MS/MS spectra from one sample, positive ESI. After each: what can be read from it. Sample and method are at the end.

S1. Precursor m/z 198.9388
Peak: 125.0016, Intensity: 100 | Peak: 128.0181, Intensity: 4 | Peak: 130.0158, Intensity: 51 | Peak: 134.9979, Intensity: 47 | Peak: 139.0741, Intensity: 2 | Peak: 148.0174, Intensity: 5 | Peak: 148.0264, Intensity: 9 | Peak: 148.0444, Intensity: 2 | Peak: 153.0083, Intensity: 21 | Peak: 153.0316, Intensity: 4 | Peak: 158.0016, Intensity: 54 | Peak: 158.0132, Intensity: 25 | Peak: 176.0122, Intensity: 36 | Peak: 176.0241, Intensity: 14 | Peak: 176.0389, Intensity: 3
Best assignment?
Not annotated. Retention time: 34 s.

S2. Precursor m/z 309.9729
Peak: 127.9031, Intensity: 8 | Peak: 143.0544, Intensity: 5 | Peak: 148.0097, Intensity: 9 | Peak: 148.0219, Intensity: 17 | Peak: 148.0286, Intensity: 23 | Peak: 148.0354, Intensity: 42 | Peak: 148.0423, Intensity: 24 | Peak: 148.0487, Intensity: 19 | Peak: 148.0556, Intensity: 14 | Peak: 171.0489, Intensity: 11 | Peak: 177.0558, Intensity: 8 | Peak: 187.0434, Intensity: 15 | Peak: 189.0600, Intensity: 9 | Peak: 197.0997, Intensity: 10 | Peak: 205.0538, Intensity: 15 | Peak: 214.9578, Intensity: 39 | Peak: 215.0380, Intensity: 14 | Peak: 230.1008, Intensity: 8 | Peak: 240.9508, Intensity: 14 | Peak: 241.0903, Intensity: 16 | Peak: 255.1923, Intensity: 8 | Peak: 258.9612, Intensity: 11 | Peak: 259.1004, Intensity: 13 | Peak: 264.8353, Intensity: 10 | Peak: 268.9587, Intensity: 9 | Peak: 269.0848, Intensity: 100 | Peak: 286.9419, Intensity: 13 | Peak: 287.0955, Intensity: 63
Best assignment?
Unassigned. Retention time: 35 s.

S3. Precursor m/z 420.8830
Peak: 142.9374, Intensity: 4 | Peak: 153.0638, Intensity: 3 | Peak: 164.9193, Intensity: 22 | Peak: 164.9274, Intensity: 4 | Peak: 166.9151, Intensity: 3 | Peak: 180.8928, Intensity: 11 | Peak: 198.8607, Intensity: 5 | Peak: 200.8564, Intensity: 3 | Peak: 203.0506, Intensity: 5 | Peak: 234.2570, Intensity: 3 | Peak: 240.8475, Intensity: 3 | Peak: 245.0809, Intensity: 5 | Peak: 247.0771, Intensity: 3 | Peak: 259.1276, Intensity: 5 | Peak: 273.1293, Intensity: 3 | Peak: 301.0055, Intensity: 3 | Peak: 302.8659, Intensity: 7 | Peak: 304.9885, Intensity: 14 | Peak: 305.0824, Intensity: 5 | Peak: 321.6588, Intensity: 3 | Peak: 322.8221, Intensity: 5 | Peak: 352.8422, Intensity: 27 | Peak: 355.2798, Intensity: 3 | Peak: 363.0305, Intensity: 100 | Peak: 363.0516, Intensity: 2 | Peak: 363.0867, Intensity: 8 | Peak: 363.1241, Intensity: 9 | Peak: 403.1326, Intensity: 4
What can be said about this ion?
Not annotated. Retention time: 38 s.

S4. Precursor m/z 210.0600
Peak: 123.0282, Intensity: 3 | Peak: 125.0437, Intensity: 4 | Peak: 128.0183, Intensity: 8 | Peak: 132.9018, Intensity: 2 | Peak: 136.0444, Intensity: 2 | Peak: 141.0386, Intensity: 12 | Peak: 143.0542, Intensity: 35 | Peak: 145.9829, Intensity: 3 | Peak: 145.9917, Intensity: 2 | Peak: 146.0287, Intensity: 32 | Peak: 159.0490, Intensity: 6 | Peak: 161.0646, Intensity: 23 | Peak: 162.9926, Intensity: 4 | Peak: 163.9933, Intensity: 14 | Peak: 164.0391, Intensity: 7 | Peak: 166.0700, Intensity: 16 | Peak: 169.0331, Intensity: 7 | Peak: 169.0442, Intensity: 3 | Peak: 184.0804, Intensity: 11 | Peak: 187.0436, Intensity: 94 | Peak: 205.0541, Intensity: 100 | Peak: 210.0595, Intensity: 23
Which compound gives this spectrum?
No annotation. Retention time: 33 s.

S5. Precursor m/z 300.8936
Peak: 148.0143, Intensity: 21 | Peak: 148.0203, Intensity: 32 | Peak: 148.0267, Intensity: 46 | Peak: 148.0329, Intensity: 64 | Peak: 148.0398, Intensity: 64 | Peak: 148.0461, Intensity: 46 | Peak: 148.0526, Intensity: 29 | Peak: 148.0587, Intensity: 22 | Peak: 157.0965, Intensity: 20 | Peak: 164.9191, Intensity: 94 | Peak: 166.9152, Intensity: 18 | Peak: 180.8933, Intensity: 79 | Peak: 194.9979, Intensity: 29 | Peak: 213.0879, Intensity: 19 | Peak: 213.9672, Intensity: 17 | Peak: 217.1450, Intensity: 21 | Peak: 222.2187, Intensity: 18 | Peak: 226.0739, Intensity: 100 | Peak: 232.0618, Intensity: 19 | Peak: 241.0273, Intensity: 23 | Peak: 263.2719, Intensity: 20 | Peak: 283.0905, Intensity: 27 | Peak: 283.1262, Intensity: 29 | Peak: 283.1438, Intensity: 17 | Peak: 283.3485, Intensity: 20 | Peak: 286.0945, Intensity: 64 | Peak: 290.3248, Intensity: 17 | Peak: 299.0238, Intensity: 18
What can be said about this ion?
No annotation. Retention time: 39 s.

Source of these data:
Listed for the study as a whole: Synechococcus, environmental samples
Mass spectrometer: Orbitrap Fusion
Preparation in this study: Solid-phase extraction (PPL) of marine DOM; LC-MS/MS in positive mode on an Orbitrap Fusion.
Study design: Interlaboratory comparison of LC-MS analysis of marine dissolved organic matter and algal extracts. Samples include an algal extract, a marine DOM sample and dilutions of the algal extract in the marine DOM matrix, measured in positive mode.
Material: marine DOM (PPL extract)
Method: positive mode MS2, Orbitrap Fusion
Dataset: DOM Interlab-LCMS 2021 - lab20
